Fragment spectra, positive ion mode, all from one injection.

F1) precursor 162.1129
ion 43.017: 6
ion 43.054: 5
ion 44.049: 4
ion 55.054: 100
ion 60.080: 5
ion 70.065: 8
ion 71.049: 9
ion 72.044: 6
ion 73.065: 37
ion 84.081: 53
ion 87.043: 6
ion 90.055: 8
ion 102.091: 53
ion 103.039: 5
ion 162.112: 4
Ion formula C7H16NO3+; adduct and structure open. Confidence 1.00. Observed at 14.4 min.
Peaks: 43.017 C2H3O+ | 43.054 C3H7+ | 44.049 C2H6N+ | 55.054 C4H7+ | 60.080 C3H10N+ | 70.065 C4H8N+ | 71.049 C4H7O+ | 72.044 C3H6NO+ | 73.065 C4H9O+ | 84.081 C5H10N+ | 87.043 C4H7O2+ | 90.055 C3H8NO2+ | 102.091 C5H12NO+ | 103.039 C4H7O3+ | 162.112 C7H16NO3+ (precursor)

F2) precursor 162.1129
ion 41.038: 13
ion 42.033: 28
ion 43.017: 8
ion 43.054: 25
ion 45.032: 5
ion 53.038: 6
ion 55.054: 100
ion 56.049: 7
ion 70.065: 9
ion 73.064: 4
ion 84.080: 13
Ion formula C7H16NO3+; adduct and structure open. Confidence 1.00. Observed at 14.4 min.
Peaks: 41.038 C3H5+ | 42.033 C2H4N+ | 43.017 C2H3O+ | 43.054 C3H7+ | 45.032 C2H5O+ | 53.038 C4H5+ | 55.054 C4H7+ | 56.049 C3H6N+ | 70.065 C4H8N+ | 73.064 C4H9O+ | 84.080 C5H10N+

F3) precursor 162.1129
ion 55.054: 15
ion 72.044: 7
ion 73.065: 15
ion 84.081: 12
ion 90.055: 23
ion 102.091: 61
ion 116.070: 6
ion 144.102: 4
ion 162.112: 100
Ion formula C7H16NO3+; adduct and structure open. Confidence 1.00. Observed at 14.4 min.
Peaks: 55.054 C4H7+ | 72.044 C3H6NO+ | 73.065 C4H9O+ | 84.081 C5H10N+ | 90.055 C3H8NO2+ | 102.091 C5H12NO+ | 116.070 C5H10NO2+ | 144.102 C7H14NO2+ | 162.112 C7H16NO3+ (precursor)

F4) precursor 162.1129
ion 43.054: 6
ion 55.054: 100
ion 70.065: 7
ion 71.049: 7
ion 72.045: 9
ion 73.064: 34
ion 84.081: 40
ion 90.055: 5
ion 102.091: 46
Ion formula C7H16NO3+; adduct and structure open. Confidence 1.00. Observed at 14.4 min.
Peaks: 43.054 C3H7+ | 55.054 C4H7+ | 70.065 C4H8N+ | 71.049 C4H7O+ | 72.045 C3H6NO+ | 73.064 C4H9O+ | 84.081 C5H10N+ | 90.055 C3H8NO2+ | 102.091 C5H12NO+

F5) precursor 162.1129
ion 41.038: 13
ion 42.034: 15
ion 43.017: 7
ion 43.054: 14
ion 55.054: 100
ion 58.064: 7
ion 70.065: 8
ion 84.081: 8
Ion formula C7H16NO3+; adduct and structure open. Confidence 1.00. Observed at 14.4 min.
Peaks: 41.038 C3H5+ | 42.034 C2H4N+ | 43.017 C2H3O+ | 43.054 C3H7+ | 55.054 C4H7+ | 58.064 C3H8N+ | 70.065 C4H8N+ | 84.081 C5H10N+

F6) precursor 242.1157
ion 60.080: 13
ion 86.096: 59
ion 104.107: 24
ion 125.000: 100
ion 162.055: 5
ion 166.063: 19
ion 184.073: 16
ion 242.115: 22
Ion formula C8H21NO5P+; adduct and structure open. Confidence 0.95. Observed at 14.5 min.
Peaks: 60.080 C3H10N+ | 86.096 C5H12N+ | 104.107 C5H14NO+ | 125.000 C2H6O4P+ | 166.063 C5H13NO3P+ | 184.073 C5H15NO4P+ | 242.115 C8H21NO5P+ (precursor)
Structure candidates, most likely first: 17% C[N+](C)(C)CCOP(=O)(O)OCCCO as [M+H]+ | 10% CC(O)COP(=O)([O-])OCC[N+](C)(C)C as [M+H]+ (in silico) | 5% CC(CO)OP(=O)([O-])OCC[N+](C)(C)C as [M+H]+ (in silico) | 68% something else

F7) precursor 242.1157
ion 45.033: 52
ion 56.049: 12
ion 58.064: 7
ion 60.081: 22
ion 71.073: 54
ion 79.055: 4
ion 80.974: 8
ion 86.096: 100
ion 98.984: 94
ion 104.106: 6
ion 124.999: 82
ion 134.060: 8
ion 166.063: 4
Ion formula C8H21NO5P+; adduct and structure open. Confidence 0.99. Observed at 14.5 min.
Peaks: 45.033 C2H5O+ | 56.049 C3H6N+ | 58.064 C3H8N+ | 60.081 C3H10N+ | 79.055 C6H7+ | 80.974 H2O3P+ | 86.096 C5H12N+ | 98.984 H4O4P+ | 104.106 C5H14NO+ | 124.999 C2H6O4P+ | 134.060 C8H8NO+ | 166.063 C5H13NO3P+
Structure candidates, most likely first: 19% C[N+](C)(C)CCOP(=O)(O)OCCCO as [M]+ | 9% CC(O)COP(=O)([O-])OCC[N+](C)(C)C as [M]+ (in silico) | 72% something else

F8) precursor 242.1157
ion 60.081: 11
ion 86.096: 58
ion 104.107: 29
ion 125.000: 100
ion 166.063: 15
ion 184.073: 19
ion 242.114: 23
Ion formula C8H21NO5P+; adduct and structure open. Confidence 0.95. Observed at 14.5 min.
Peaks: 60.081 C3H10N+ | 86.096 C5H12N+ | 104.107 C5H14NO+ | 125.000 C2H6O4P+ | 166.063 C5H13NO3P+ | 184.073 C5H15NO4P+ | 242.114 C8H21NO5P+ (precursor)
Structure candidates, most likely first: 17% C[N+](C)(C)CCOP(=O)(O)OCCCO as [M+H]+ | 10% CC(O)COP(=O)([O-])OCC[N+](C)(C)C as [M+H]+ (in silico) | 5% CC(CO)OP(=O)([O-])OCC[N+](C)(C)C as [M+H]+ (in silico) | 68% something else

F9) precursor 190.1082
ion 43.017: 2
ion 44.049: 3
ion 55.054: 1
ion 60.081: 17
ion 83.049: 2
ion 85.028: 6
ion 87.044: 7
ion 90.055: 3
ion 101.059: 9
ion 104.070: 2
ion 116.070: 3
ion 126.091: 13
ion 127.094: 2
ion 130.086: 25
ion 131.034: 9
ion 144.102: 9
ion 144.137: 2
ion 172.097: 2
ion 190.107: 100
Ion formula C8H16NO4+; adduct and structure open. Confidence 1.00. Observed at 14.5 min.
Peaks: 43.017 C2H3O+ | 44.049 C2H6N+ | 55.054 C4H7+ | 60.081 C3H10N+ | 83.049 C5H7O+ | 85.028 C4H5O2+ | 87.044 C4H7O2+ | 90.055 C3H8NO2+ | 101.059 C5H9O2+ | 104.070 C4H10NO2+ | 116.070 C5H10NO2+ | 126.091 C7H12NO+ | 130.086 C6H12NO2+ | 131.034 C5H7O4+ | 144.102 C7H14NO2+ | 172.097 C8H14NO3+ | 190.107 C8H16NO4+ (precursor)

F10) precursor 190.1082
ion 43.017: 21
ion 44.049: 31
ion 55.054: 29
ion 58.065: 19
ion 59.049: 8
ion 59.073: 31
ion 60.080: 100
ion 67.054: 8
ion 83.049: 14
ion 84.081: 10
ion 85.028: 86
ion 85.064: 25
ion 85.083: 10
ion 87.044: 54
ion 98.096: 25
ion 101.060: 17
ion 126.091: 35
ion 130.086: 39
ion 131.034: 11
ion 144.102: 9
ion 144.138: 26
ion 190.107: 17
Ion formula C8H16NO4+; adduct and structure open. Confidence 0.99. Observed at 14.5 min.
Peaks: 43.017 C2H3O+ | 44.049 C2H6N+ | 55.054 C4H7+ | 58.065 C3H8N+ | 59.049 C3H7O+ | 60.080 C3H10N+ | 67.054 C5H7+ | 83.049 C5H7O+ | 84.081 C5H10N+ | 85.028 C4H5O2+ | 85.064 C5H9O+ | 87.044 C4H7O2+ | 98.096 C6H12N+ | 101.060 C5H9O2+ | 126.091 C7H12NO+ | 130.086 C6H12NO2+ | 131.034 C5H7O4+ | 144.102 C7H14NO2+ | 190.107 C8H16NO4+ (precursor)

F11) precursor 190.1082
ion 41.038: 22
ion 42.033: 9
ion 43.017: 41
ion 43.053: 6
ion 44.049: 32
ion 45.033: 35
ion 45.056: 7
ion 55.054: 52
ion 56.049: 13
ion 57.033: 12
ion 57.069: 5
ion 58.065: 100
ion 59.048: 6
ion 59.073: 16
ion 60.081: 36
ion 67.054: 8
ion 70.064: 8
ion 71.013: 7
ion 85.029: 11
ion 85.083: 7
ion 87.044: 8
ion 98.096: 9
Ion formula C8H16NO4+; adduct and structure open. Confidence 0.99. Observed at 14.5 min.
Peaks: 41.038 C3H5+ | 42.033 C2H4N+ | 43.017 C2H3O+ | 43.053 C3H7+ | 44.049 C2H6N+ | 45.033 C2H5O+ | 55.054 C4H7+ | 56.049 C3H6N+ | 57.033 C3H5O+ | 57.069 C4H9+ | 58.065 C3H8N+ | 59.048 C3H7O+ | 60.081 C3H10N+ | 67.054 C5H7+ | 70.064 C4H8N+ | 71.013 C3H3O2+ | 85.029 C4H5O2+ | 87.044 C4H7O2+ | 98.096 C6H12N+

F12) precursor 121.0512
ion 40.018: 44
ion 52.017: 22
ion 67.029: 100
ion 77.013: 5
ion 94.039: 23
Putatively Purine (C5H4N4, [M+H]+): c1ncc2nc[nH]c2n1. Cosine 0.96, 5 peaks. Observed at 14.5 min.
Peaks: 40.018 C2H2N+ | 52.017 C3H2N+ | 67.029 C3H3N2+ | 94.039 C4H4N3+

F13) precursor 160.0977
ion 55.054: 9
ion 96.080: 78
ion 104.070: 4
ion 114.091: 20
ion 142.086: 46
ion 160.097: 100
C7H14NO3+; most likely C7H13NO3 as [M+H]+. No structure assigned. Likely class: Carboxylic acids and derivatives. Confidence 0.97. Observed at 14.6 min.
Peaks: 55.054 C4H7+ | 96.080 C6H10N+ | 104.070 C4H10NO2+ | 114.091 C6H12NO+ | 142.086 C7H12NO2+ | 160.097 C7H14NO3+ (precursor)
Structure candidates for C7H13NO3 [M+H]+, most likely first: 6% 5-hydroxy-6-methylpiperidine-2-carboxylic acid, CC1NC(C(=O)O)CCC1O | 4% 3-hydroxy-6-methylpiperidine-2-carboxylic acid, CC1CCC(O)C(C(=O)O)N1 | 3% 7-hydroxyazepane-2-carboxylic acid, O=C(O)C1CCCCC(O)N1 | 87% something else

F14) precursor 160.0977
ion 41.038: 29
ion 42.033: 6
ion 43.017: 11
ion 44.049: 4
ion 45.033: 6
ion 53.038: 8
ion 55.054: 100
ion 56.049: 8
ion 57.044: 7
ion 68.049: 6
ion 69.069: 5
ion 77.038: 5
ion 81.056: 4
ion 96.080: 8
Ion formula C7H14NO3+; adduct and structure open. Confidence 0.98. Observed at 14.6 min.
Peaks: 41.038 C3H5+ | 42.033 C2H4N+ | 43.017 C2H3O+ | 44.049 C2H6N+ | 45.033 C2H5O+ | 53.038 C4H5+ | 55.054 C4H7+ | 56.049 C3H6N+ | 68.049 C4H6N+ | 69.069 C5H9+ | 77.038 C6H5+ | 96.080 C6H10N+

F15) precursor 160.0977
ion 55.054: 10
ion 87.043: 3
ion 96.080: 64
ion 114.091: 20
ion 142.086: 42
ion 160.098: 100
C7H14NO3+; most likely C7H13NO3 as [M+H]+. No structure assigned. Likely class: Carboxylic acids and derivatives. Confidence 0.97. Observed at 14.6 min.
Peaks: 55.054 C4H7+ | 87.043 C4H7O2+ | 96.080 C6H10N+ | 114.091 C6H12NO+ | 142.086 C7H12NO2+ | 160.098 C7H14NO3+ (precursor)
Structure candidates for C7H13NO3 [M+H]+, most likely first: 6% 5-hydroxy-6-methylpiperidine-2-carboxylic acid, CC1NC(C(=O)O)CCC1O | 4% 3-hydroxy-6-methylpiperidine-2-carboxylic acid, CC1CCC(O)C(C(=O)O)N1 | 3% 7-hydroxyazepane-2-carboxylic acid, O=C(O)C1CCCCC(O)N1 | 87% something else

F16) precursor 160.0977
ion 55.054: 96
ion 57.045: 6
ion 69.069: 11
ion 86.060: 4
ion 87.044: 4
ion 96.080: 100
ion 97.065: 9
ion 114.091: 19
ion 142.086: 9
C7H14NO3+; most likely C7H13NO3 as [M+H]+. No structure assigned. Confidence 0.96. Observed at 14.6 min.
Peaks: 55.054 C4H7+ | 69.069 C5H9+ | 86.060 C4H8NO+ | 87.044 C4H7O2+ | 96.080 C6H10N+ | 97.065 C6H9O+ | 114.091 C6H12NO+ | 142.086 C7H12NO2+
Structure candidates for C7H13NO3 [M+H]+, most likely first: 6% 5-hydroxy-6-methylpiperidine-2-carboxylic acid, CC1NC(C(=O)O)CCC1O | 4% 3-hydroxy-6-methylpiperidine-2-carboxylic acid, CC1CCC(O)C(C(=O)O)N1 | 3% 7-hydroxyazepane-2-carboxylic acid, O=C(O)C1CCCCC(O)N1 | 87% something else

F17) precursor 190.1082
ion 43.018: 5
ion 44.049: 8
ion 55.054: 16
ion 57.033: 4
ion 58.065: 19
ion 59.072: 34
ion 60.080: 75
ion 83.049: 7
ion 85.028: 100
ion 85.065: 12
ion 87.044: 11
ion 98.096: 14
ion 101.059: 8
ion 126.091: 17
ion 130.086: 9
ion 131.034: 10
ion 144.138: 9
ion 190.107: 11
Ion formula C8H16NO4+; adduct and structure open. Confidence 1.00. Observed at 14.6 min.
Peaks: 43.018 C2H3O+ | 44.049 C2H6N+ | 55.054 C4H7+ | 57.033 C3H5O+ | 58.065 C3H8N+ | 60.080 C3H10N+ | 83.049 C5H7O+ | 85.028 C4H5O2+ | 85.065 C5H9O+ | 87.044 C4H7O2+ | 98.096 C6H12N+ | 101.059 C5H9O2+ | 126.091 C7H12NO+ | 130.086 C6H12NO2+ | 131.034 C5H7O4+ | 190.107 C8H16NO4+ (precursor)

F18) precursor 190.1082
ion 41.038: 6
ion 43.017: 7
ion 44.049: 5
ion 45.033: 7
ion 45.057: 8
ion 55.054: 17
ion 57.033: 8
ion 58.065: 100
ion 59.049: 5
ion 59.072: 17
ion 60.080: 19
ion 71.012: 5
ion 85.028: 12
Ion formula C8H16NO4+; adduct and structure open. Confidence 0.99. Observed at 14.6 min.
Peaks: 41.038 C3H5+ | 43.017 C2H3O+ | 44.049 C2H6N+ | 45.033 C2H5O+ | 55.054 C4H7+ | 57.033 C3H5O+ | 58.065 C3H8N+ | 59.049 C3H7O+ | 60.080 C3H10N+ | 71.012 C3H3O2+ | 85.028 C4H5O2+

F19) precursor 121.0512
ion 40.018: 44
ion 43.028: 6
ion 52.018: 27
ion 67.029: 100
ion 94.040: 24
Putatively Purine (C5H4N4, [M+H]+): c1ncc2nc[nH]c2n1. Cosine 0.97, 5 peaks. Observed at 14.7 min.
Peaks: 40.018 C2H2N+ | 52.018 C3H2N+ | 67.029 C3H3N2+ | 94.040 C4H4N3+

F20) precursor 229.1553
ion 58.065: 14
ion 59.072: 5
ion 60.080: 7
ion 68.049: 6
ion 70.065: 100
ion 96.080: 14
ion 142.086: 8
Ion formula C11H21N2O3+; adduct and structure open. Confidence 0.99. Observed at 14.7 min.
Peaks: 58.065 C3H8N+ | 60.080 C3H10N+ | 68.049 C4H6N+ | 70.065 C4H8N+ | 96.080 C6H10N+ | 142.086 C7H12NO2+
Structure candidates for C11H20N2O3 [M]+, most likely first: 30% Tmap, CC(C(=O)N1CCCC1C(=O)[O-])[N+](C)(C)C | 70% something else

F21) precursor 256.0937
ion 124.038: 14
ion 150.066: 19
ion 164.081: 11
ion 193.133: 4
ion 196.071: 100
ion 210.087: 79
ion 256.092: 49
Formula only (level 4): C10H13N3O5, [M+H]+. Observed at 14.7 min.
Peaks: 124.038 C6H6NO2+ | 150.066 C7H8N3O+ | 164.081 C8H10N3O+ | 196.071 C8H10N3O3+ | 210.087 C9H12N3O3+ | 256.092 C10H14N3O5+ (precursor)

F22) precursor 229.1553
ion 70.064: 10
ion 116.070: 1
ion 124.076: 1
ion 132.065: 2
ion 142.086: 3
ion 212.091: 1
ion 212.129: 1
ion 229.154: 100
Ion formula C11H21N2O3+; adduct and structure open. Confidence 0.99. Observed at 14.8 min.
Peaks: 70.064 C4H8N+ | 116.070 C5H10NO2+ | 124.076 C7H10NO+ | 132.065 C5H10NO3+ | 142.086 C7H12NO2+ | 212.129 C11H18NO3+ | 229.154 C11H21N2O3+ (precursor)
Structure candidates for C11H20N2O3 [M]+, most likely first: 30% Tmap, CC(C(=O)N1CCCC1C(=O)[O-])[N+](C)(C)C | 70% something else

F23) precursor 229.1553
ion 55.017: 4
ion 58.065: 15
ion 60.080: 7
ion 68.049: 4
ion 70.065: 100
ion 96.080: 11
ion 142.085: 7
Ion formula C11H21N2O3+; adduct and structure open. Likely class: Carboxylic acids and derivatives. Confidence 0.99. Observed at 14.8 min.
Peaks: 58.065 C3H8N+ | 60.080 C3H10N+ | 68.049 C4H6N+ | 70.065 C4H8N+ | 96.080 C6H10N+ | 142.085 C7H12NO2+
Structure candidates for C11H20N2O3 [M]+, most likely first: 30% Tmap, CC(C(=O)N1CCCC1C(=O)[O-])[N+](C)(C)C | 70% something else

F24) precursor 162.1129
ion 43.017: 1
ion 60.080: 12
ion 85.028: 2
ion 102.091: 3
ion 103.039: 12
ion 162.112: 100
Ion formula C7H16NO3+; adduct and structure open. Confidence 1.00. Observed at 14.9 min.
Peaks: 43.017 C2H3O+ | 60.080 C3H10N+ | 85.028 C4H5O2+ | 102.091 C5H12NO+ | 103.039 C4H7O3+ | 162.112 C7H16NO3+ (precursor)

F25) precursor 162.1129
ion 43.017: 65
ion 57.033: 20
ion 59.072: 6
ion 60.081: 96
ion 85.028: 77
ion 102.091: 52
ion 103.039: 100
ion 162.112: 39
Ion formula C7H16NO3+; adduct and structure open. Confidence 1.00. Observed at 14.9 min.
Peaks: 43.017 C2H3O+ | 57.033 C3H5O+ | 60.081 C3H10N+ | 85.028 C4H5O2+ | 102.091 C5H12NO+ | 103.039 C4H7O3+ | 162.112 C7H16NO3+ (precursor)

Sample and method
Species: Mus musculus
Mass spectrometer: Agilent 6545 series quadrupole
Mouse group: C
Strain: C57BL/6
Time: day 14
Material: feces
Project: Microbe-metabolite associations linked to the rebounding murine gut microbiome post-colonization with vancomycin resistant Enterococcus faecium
